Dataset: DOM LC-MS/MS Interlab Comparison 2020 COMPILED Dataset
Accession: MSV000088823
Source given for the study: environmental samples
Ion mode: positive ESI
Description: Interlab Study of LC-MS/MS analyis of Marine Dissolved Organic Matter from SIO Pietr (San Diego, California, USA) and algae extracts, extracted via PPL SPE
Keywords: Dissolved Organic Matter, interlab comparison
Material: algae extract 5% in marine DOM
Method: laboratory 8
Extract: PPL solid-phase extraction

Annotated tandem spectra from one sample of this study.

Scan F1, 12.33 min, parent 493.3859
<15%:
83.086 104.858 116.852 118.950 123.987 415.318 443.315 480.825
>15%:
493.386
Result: Not annotated.

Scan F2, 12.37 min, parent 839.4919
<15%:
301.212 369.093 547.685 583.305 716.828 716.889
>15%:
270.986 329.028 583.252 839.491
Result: No confident match or formula.

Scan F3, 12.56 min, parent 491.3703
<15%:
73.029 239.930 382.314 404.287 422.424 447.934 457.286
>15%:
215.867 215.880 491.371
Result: No confident match or formula.

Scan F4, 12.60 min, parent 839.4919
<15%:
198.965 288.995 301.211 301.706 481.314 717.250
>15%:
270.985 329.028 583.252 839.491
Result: Not annotated.

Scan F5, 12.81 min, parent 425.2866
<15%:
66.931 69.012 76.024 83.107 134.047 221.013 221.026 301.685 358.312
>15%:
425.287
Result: Unassigned.
